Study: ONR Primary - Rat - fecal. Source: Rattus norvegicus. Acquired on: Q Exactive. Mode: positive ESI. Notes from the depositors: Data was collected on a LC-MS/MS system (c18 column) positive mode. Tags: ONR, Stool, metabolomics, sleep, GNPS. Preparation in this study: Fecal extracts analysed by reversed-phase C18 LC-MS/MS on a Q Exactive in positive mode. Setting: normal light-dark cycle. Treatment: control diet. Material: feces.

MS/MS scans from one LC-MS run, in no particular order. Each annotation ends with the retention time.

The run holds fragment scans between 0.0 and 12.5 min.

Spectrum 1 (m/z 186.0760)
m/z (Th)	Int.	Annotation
56.9653	0.047
60.0449	0.122	C2H6NO+
70.0654	0.115	C4H8N+
81.0336	0.052	C5H5O+
82.0653	0.055	C5H8N+
84.0446	0.127	C4H6NO+
84.0808	0.048	C5H10N+
84.9598	0.067
96.0444	0.246	C5H6NO+ (loss of C3H6O3)
97.0284	0.121	C5H5O2+ (loss of C3H7NO2)
98.0601	0.300	C5H8NO+ (loss of C3H4O3)
99.0442	0.045	C5H7O2+ (loss of C3H5NO2)
108.0443	0.054	C6H6NO+ (loss of C2H6O3)
109.0284	0.087	C6H5O2+ (loss of C2H7NO2)
114.0913	0.154	C6H12NO+ (loss of C2O3)
116.0706	0.060	C5H10NO2+ (loss of C3H2O2)
126.0550	0.448	C6H8NO2+ (loss of C2H4O2)
126.0912	0.074
127.0392	0.075	C6H7O3+ (loss of C2H5NO)
128.0707	0.240	C6H10NO2+ (loss of C2H2O2)
138.0550	1.000	C7H8NO2+ (loss of CH4O2)
140.0017	0.065
140.1070	0.225
144.0656	0.641	C6H10NO3+ (loss of C2H2O)
158.0125	0.108
167.0818	0.134
168.0655	0.165	C8H10NO3+ (loss of H2O)
186.0768	0.217	C8H12NO4+ (precursor)
Annotation: Ion formula C8H12NO4+; adduct and structure open. (p = 1.00). Eluted at 0.3 min.

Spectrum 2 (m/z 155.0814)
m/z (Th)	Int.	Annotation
72.9374	0.074
82.0139	0.022
90.9476	0.025
95.0603	0.498	C5H7N2+ (loss of C2H4O2)
100.0243	0.112
109.0760	0.066	C6H9N2+ (loss of CH2O2)
110.0713	0.037
113.9636	0.132
118.0348	0.035
131.9742	0.051
137.0709	1.000	C7H9N2O+ (loss of H2O)
138.0746	0.041
155.0814	0.305	C7H11N2O2+ (precursor)
Annotation: C7H11N2O2+; most likely C7H10N2O2 as [M+H]+. No structure assigned. (p = 0.99). Eluted at 0.3 min.

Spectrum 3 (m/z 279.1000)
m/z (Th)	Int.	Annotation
56.0500	0.324	C3H6N+
58.9215	0.036
64.9755	0.037
70.0655	0.276
84.0446	0.538	C4H6NO+
102.0546	0.052	C4H8NO2+ from *CCC(N)C(=O)O
104.0528	0.697	C4H10NS+
130.0498	0.213	C5H8NO3+ from *C(=O)CCC(N)C(=O)O
133.0318	0.611	C5H9O2S+ from *C(CCSC)C(=O)O
135.0911	0.045
150.0586	1.000	C5H12NO2S+ from *NC(CCSC)C(=O)O
163.0611	0.066
165.0913	0.040
168.0652	0.052	C8H10NO3+
202.8518	0.053
215.0838	0.046
261.0866	0.280
261.1232	0.051
262.0739	0.053	C10H16NO5S+ (loss of NH3)
264.8231	0.049
Annotation: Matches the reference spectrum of gamma-Glutamylmethionine. Formula C10H18N2O5S, ion [M+H]+, structure CSCCC(NC(=O)CCC(N)C(=O)O)C(=O)O. Belongs to Carboxylic acids and derivatives. Eluted at 0.5 min.

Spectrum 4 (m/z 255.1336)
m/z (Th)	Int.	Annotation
55.0544	0.024	C4H7+
70.0653	0.063	C4H8N+
84.0806	0.089	C5H10N+
84.9597	0.037
109.0757	0.023	C6H9N2+
110.0712	0.030
118.0647	0.024	C8H8N+
121.0755	0.036	C7H9N2+
123.0549	0.033	C6H7N2O+
123.0917	0.401	C7H11N2+
137.0591	0.033	C8H9O2+
139.0503	0.241	C6H7N2O2+
150.0546	0.027	C8H8NO2+
154.0863	0.023	C8H12NO2+
167.0818	0.159	C8H11N2O2+ (loss of C4H8O2)
177.1020	0.037	C10H13N2O+ (loss of C2H6O3)
195.1127	0.232	C10H15N2O2+ (loss of C2H4O2)
196.1080	0.163
204.9328	0.026
208.0604	0.204
209.0626	0.075
209.1275	0.038
210.0860	0.075
210.1237	0.376
232.9258	0.095
236.1266	0.023
238.1175	0.023
255.1331	1.000	C12H19N2O4+ (precursor)
Annotation: Ion formula C12H19N2O4+; adduct and structure open. (p = 0.94). Eluted at 0.4 min.

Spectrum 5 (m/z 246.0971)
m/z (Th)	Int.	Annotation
55.0548	0.185	C4H7+
70.0657	0.426	C4H8N+
72.0811	0.751	C4H10N+
82.0656	0.160	C5H8N+
83.0495	0.232	C5H7O+
84.0448	0.200	C4H6NO+
84.0810	0.391	C5H10N+
86.0966	0.119	C5H12N+
100.0395	0.439	C4H6NO2+
100.0755	1.000	C5H10NO+
101.0600	0.618	C5H9O2+
110.0605	0.434	C6H8NO+
112.1126	0.439	C7H14N+
116.0707	0.162	C5H10NO2+
118.0869	0.562	C5H12NO2+
128.0705	0.804	C6H10NO2+
130.0422	0.124	C9H6O+•
146.0817	0.230	C6H12NO3+
147.1134	0.142
148.0968	0.171	C6H14NO3+ (loss of C4H2O3)
182.0821	0.143	C9H12NO3+ (loss of CH2O2 + H2O)
210.0778	0.386
210.1147	0.158
228.0862	0.155	C10H14NO5+ (loss of H2O)
228.1056	0.148
228.1250	0.134
229.1562	0.405
246.1003	0.636
Annotation: Ion formula C10H16NO6+; adduct and structure open. (p = 0.99). Eluted at 0.4 min.

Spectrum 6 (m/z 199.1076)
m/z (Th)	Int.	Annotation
55.0548	0.077	C4H7+
70.0654	0.033
72.0447	0.030
72.0811	1.000	C4H10N+
74.0967	0.287	C4H12N+
81.0700	0.036
84.0810	0.026
84.9598	0.029
100.0213	0.023
100.0395	0.041	C4H6NO2+ (loss of C5H9NO)
100.0757	0.118	C5H10NO+ (loss of C4H5NO2)
128.1070	0.151	C7H14NO+ (loss of C2HNO2)
128.9508	0.069
139.0395	0.028
139.0872	0.024
140.0702	0.025
146.9620	0.027
153.0546	0.075	C8H9O3+ (loss of CH6N2)
153.1023	0.351	C8H13N2O+ (loss of CH2O2)
157.0607	0.023
158.9621	0.021
171.0655	0.036
171.1133	0.183	C8H15N2O2+ (loss of CO)
181.0974	0.182	C9H13N2O2+ (loss of H2O)
182.1181	0.024
199.1079	0.896	C9H15N2O3+ (precursor)
Annotation: Ion formula C9H15N2O3+; adduct and structure open. (p = 0.99). Eluted at 0.4 min.
Structure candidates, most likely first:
1-[(2S)-2-amino-3-methylbutanoyl]pyrrolidine-2,5-dione, CC(C)C(N)C(=O)N1C(=O)CCC1=O as [M+H]+: 0.10
2-[(2-acetamidoacetyl)amino]-3-methylbutanoic acid, CC(=O)NCC(=O)NC(C(=O)O)C(C)C as [M+H-H2O]+: 0.03
CC(=O)C1NC(=O)C(C(C)C)NC1=O as [M+H]+ (in silico): 0.03
something else: 0.84

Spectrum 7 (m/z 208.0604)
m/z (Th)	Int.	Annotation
72.9152	0.021
84.9599	0.309
102.9705	0.030
125.9863	0.037
143.9972	0.088
149.0603	0.169	C9H9O2+ (loss of CHNO2)
162.0550	1.000	C9H8NO2+ (loss of CH2O2)
163.0583	0.034
177.0070	0.022
208.0609	0.142	C10H10NO4+ (precursor)
Annotation: C10H10NO4+; most likely C10H9NO4 as [M+H]+. No structure assigned. (p = 0.90). Eluted at 1.5 min.

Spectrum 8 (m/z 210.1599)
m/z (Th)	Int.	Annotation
99.0924	0.048	C5H11N2+
109.0761	1.000	C6H9N2+
126.1027	0.476	C6H12N3+ (loss of C5H8O)
154.0746	0.050
182.0672	0.098
192.1494	0.074	C11H18N3+ (loss of H2O)
210.1606	0.656	C11H20N3O+ (precursor)
Annotation: C11H20N3O+; most likely C11H19N3O as [M+H]+. No structure assigned. Likely class: Fatty Acyls. (p = 0.99). Eluted at 0.7 min.

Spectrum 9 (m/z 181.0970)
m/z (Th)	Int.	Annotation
59.0496	0.136	C3H7O+
96.0443	0.031
109.0760	0.031
119.0492	0.065	C8H7O+ (loss of CH6N2O)
121.0647	0.020
121.0758	0.031
122.0838	0.074
123.0441	0.110	C7H7O2+ (loss of C2H6N2)
123.0916	0.344	C7H11N2+ (loss of C2H2O2)
136.0757	0.347	C8H10NO+ (loss of CH3NO)
137.1073	1.000	C8H13N2+ (loss of CO2)
138.0661	0.159
138.1106	0.036
147.0440	0.066
154.0499	0.050
154.0725	0.081
159.0135	0.065
164.0705	0.023
165.0409	0.020
165.0544	0.122
181.0972	0.696	C9H13N2O2+ (precursor)
Annotation: Ion formula C9H13N2O2+; adduct and structure open. (p = 0.99). Eluted at 0.4 min.

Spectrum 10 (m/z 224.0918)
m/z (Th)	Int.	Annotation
56.9728	0.061
61.9598	0.051
72.9373	0.056
93.0699	0.140	C7H9+
109.0762	0.439
121.0653	0.087	C8H9O+
126.1030	0.135
141.9585	0.091
148.0756	0.268	C9H10NO+ (loss of C2H4O3)
155.9742	0.081
165.0548	0.123	C9H9O3+ (loss of C2H5NO)
180.1021	1.000	C10H14NO2+ (loss of CO2)
206.0808	0.118	C11H12NO3+ (loss of H2O)
224.0921	0.137	C11H14NO4+ (precursor)
Annotation: Ion formula C11H14NO4+; adduct and structure open. (p = 1.00). Eluted at 2.1 min.

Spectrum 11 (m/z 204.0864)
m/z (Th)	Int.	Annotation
60.0448	0.107	C2H6NO+
70.0654	0.134	C4H8N+
71.0494	0.072	C4H7O+
84.0445	0.671	C4H6NO+
84.0809	0.214	C5H10N+
84.9599	0.085
85.0285	0.092	C4H5O2+
95.0607	0.098
96.0444	0.124	C5H6NO+
98.0601	0.120	C5H8NO+
101.0599	0.073	C5H9O2+
114.0914	0.124	C6H12NO+ (loss of C2H2O4)
126.0550	1.000	C6H8NO2+ (loss of C2H6O3)
129.1021	0.071
130.0868	0.086	C6H12NO2+ (loss of C2H2O3)
138.0550	0.596	C7H8NO2+ (loss of CH6O3)
140.0016	0.135
140.1074	0.075
143.1182	0.098
144.0656	0.381	C6H10NO3+ (loss of C2H4O2)
144.1020	0.176
158.0127	0.182
158.1295	0.119
160.0870	0.083
186.0081	0.109
186.0652	0.433
186.1116	0.085
187.0024	0.111
Annotation: Ion formula C8H14NO5+; adduct and structure open. (p = 1.00). Eluted at 0.3 min.

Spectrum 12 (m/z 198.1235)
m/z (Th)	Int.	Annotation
54.9110	0.041
74.0967	0.316	C4H12N+
100.0757	0.068	C5H10NO+ (loss of C4H6N2O)
115.9637	0.062
138.8320	0.048
180.1133	0.713	C9H14N3O+ (loss of H2O)
181.1166	0.052
198.1241	1.000	C9H16N3O2+ (precursor)
Annotation: Ion formula C9H16N3O2+; adduct and structure open. (p = 0.99). Eluted at 0.9 min.

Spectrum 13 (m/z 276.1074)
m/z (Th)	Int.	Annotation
70.0655	0.041	C4H8N+
84.0445	0.177	C4H6NO+
84.0808	0.068	C5H10N+
96.0445	0.063	C5H6NO+
98.0599	0.062	C5H8NO+
109.0284	0.024
112.0756	0.037
126.0550	0.367	C6H8NO2+
138.0550	1.000	C7H8NO2+
139.0581	0.029
144.0655	0.179	C6H10NO3+
168.0656	0.149	C8H10NO3+
186.0759	0.083	C8H12NO4+ (loss of C3H6O3)
276.1102	0.029	C11H18NO7+ (precursor)
Annotation: Ion formula C11H18NO7+; adduct and structure open. Likely class: Organooxygen compounds. (p = 1.00). Eluted at 0.4 min.

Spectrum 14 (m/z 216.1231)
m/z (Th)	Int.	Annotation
74.0603	0.048	C3H8NO+
101.0602	0.030
152.1064	0.026
156.1022	1.000	C8H14NO2+ (loss of C2H4O2)
157.0259	0.197
174.1128	0.378	C8H16NO3+ (loss of C2H2O)
189.1270	0.027
198.1119	0.028
216.1228	0.040	C10H18NO4+ (precursor)
Annotation: Ion formula C10H18NO4+; adduct and structure open. (p = 0.99). Eluted at 1.0 min.

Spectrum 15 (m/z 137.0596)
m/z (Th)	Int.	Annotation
53.0391	0.026
67.0547	0.042	C5H7+ (loss of C3H2O2)
79.0544	0.169	C6H7+ (loss of C2H2O2)
81.0337	0.032
81.0700	1.000	C6H9+ (loss of C2O2)
82.0733	0.025
91.0543	0.568	C7H7+ (loss of CH2O2)
92.0575	0.027
93.0700	0.077	C7H9+ (loss of CO2)
95.0490	0.033
95.0604	0.167
96.0442	0.034
109.0648	0.541	C7H9O+ (loss of CO)
111.9683	0.025
114.9711	0.132
119.0490	0.262	C8H7O+ (loss of H2O)
121.0645	0.073
122.0841	0.111
127.0752	0.033
137.0597	0.404	C8H9O2+ (precursor)
Annotation: Ion formula C8H9O2+; adduct and structure open. (p = 1.00). Eluted at 0.5 min.

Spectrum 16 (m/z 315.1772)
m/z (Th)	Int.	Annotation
60.0562	0.111
70.0655	0.823	C4H8N+
95.0606	0.071	C5H7N2+
112.0869	0.268	C5H10N3+
115.0866	0.210	C5H11N2O+
116.0706	0.421	C5H10NO2+
121.0285	0.071	C7H5O2+
140.0820	0.116	C6H10N3O+
141.0663	0.067	C6H9N2O2+
151.0392	0.085	C8H7O3+
157.1086	0.100	C6H13N4O+
158.0927	0.099	C6H12N3O2+
175.1190	0.336	C6H15N4O2+
179.0342	0.140
183.0882	0.156	C7H11N4O2+
196.0609	0.083	C9H10NO4+
200.1140	0.229	C7H14N5O2+
201.0986	0.073	C7H13N4O3+
213.1232	0.160	C10H17N2O3+
218.1246	0.279	C7H16N5O3+ (loss of C5H7NO)
226.0688	0.205	C8H10N4O4+•
238.1187	0.091	C11H16N3O3+ (loss of CH7N3O)
239.1028	0.297
244.0791	0.104
255.1449	0.124	C11H19N4O3+ (loss of CH4N2O)
272.1717	1.000	C11H22N5O3+ (loss of HNCO)
298.1507	0.499	C12H20N5O4+ (loss of NH3)
315.1778	0.952	C12H23N6O4+ (precursor)
Annotation: C12H23N6O4+; most likely C12H22N6O4 as [M+H]+. No structure assigned. Likely class: Polypeptides. (p = 0.99). Eluted at 0.4 min.

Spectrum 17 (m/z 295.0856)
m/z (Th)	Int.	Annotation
81.0448	0.102	C4H5N2+
84.0810	0.026
120.0808	0.028
122.0713	0.346	C6H8N3+
123.0791	0.979	C6H9N3+•
124.0824	0.021
137.0952	0.084	C9H13O+
295.0858	1.000	C12H15N4O3S+ (precursor)
Annotation: C12H15N4O3S+; most likely C12H14N4O3S as [M+H]+. No structure assigned. (p = 0.72). Eluted at 0.5 min.
Structure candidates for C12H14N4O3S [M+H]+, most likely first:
Cc1ncc(Cn2c(C)c(CC(=O)O)sc2=O)c(N)n1 (in silico): 0.13
something else: 0.87

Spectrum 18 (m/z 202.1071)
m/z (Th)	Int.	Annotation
57.0704	0.077	C4H9+
67.0545	0.024	C5H7+
69.0702	0.025	C5H9+
70.0291	0.045	C3H4NO+
72.0448	0.104	C3H6NO+
73.0288	0.105	C3H5O2+
85.0650	0.100	C5H9O+
86.0965	0.116	C5H12N+
87.0807	0.024	C5H11O+
90.0547	0.027	C3H8NO2+
95.0492	0.106	C6H7O+
98.0237	0.205	C4H4NO2+
100.0393	0.045	C4H6NO2+
100.0756	0.040	C5H10NO+
113.0597	0.027	C6H9O2+ (loss of C3H7NO2)
116.0344	0.213	C4H6NO3+ (loss of C5H10O)
124.0755	0.168	C7H10NO+ (loss of C2H6O3)
132.1014	0.033	C6H14NO2+ (loss of C3H2O2)
138.0917	0.082	C8H12NO+ (loss of CH2O2 + H2O)
142.0863	0.231	C7H12NO2+ (loss of C2H4O2)
156.1020	0.093	C8H14NO2+ (loss of CH2O2)
156.1383	0.170
157.0761	0.047
160.0966	0.107	C7H14NO3+ (loss of C2H2O)
166.0862	0.034	C9H12NO2+ (loss of 2 H2O)
174.1125	0.033	C8H16NO3+ (loss of CO)
184.0968	0.273	C9H14NO3+ (loss of H2O)
202.1073	1.000	C9H16NO4+ (precursor)
Annotation: Ion formula C9H16NO4+; adduct and structure open. Likely class: Organooxygen compounds. (p = 1.00). Eluted at 0.5 min.

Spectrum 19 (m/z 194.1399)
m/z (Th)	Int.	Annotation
58.0656	0.061	C3H8N+
89.0599	0.046
125.0152	0.022
135.0441	0.237
135.0917	1.000	C8H11N2+ (loss of CH5N3)
136.0955	0.032
151.0315	0.026
166.0727	0.024
194.1399	0.178	C9H16N5+ (precursor)
Annotation: C9H16N5+; most likely C9H15N5 as [M+H]+. No structure assigned. (p = 0.92). Eluted at 0.6 min.

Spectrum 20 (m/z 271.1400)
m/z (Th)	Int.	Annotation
55.0064	0.023
60.0561	0.057
70.0655	0.484	C4H8N+
75.9005	0.023
84.0808	0.056	C5H10N+
84.9599	0.059
97.0285	0.029	C5H5O2+
100.0756	0.030	C5H10NO+
101.0599	0.025
106.8614	0.027
110.0719	0.032	C5H8N3+
112.0873	0.059	C5H10N3+
114.0550	0.037	C5H8NO2+
116.0711	0.028	C5H10NO2+
123.0915	0.033	C7H11N2+
128.0704	0.042	C6H10NO2+
130.0974	0.133	C5H12N3O+
146.0936	0.026
154.0864	0.062	C8H12NO2+
166.0865	0.703	C9H12NO2+
169.0972	0.030	C8H13N2O2+
171.0772	0.039	C7H11N2O3+
192.9108	0.109
211.1076	0.040	C10H15N2O3+ (loss of CH4N2O)
212.0921	0.058	C10H14NO4+ (loss of CH5N3)
254.1148	0.209
271.1408	1.000	C11H19N4O4+ (precursor)
Annotation: Ion formula C11H19N4O4+; adduct and structure open. (p = 0.99). Eluted at 0.4 min.

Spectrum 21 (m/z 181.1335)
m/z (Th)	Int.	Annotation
59.0496	0.135	C3H7O+
109.0760	0.038	C6H9N2+ (loss of C4H8O)
116.9718	0.037
119.0491	0.056
121.0648	0.028
121.0759	0.029
122.0841	0.062
123.0441	0.110
123.0917	0.459	C7H11N2+ (loss of C3H6O)
126.0772	0.034
136.0757	0.284	C8H10NO+ (loss of C2H7N)
137.1073	0.860	C8H13N2+ (loss of C2H4O)
138.0659	0.097
147.0440	0.059
154.0511	0.059
154.0724	0.224
159.0129	0.031
164.0705	0.046
165.0403	0.033
165.0547	0.105
181.1335	1.000	C10H17N2O+ (precursor)
Annotation: Ion formula C10H17N2O+; adduct and structure open. (p = 0.99). Eluted at 0.4 min.

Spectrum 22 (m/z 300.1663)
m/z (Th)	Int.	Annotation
60.0564	0.033
70.0654	0.407	C4H8N+
84.0810	0.148	C5H10N+
112.0869	0.182	C5H10N3+
114.9252	0.035
115.0365	0.082
115.0865	0.303	C5H11N2O+
116.0705	0.461	C5H10NO2+
143.0816	0.168	C6H11N2O2+
157.1085	0.048	C6H13N4O+
158.0923	0.048	C6H12N3O2+
185.1034	0.488	C7H13N4O2+
203.1145	0.346	C7H15N4O3+ (loss of C5H7NO)
240.1351	0.050	C11H18N3O3+ (loss of CH4N2O)
241.1191	0.216	C11H17N2O4+ (loss of CH5N3)
255.1450	0.237	C11H19N4O3+ (loss of CH3NO)
300.1662	1.000	C12H22N5O4+ (precursor)
Annotation: C12H22N5O4+; most likely C12H21N5O4 as [M+H]+. No structure assigned. (p = 0.96). Eluted at 0.4 min.
Structure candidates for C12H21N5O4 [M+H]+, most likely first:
N=C(N)NCCCC(NC=O)C(=O)N1CCCC1C(=O)O (in silico): 0.15
something else: 0.85
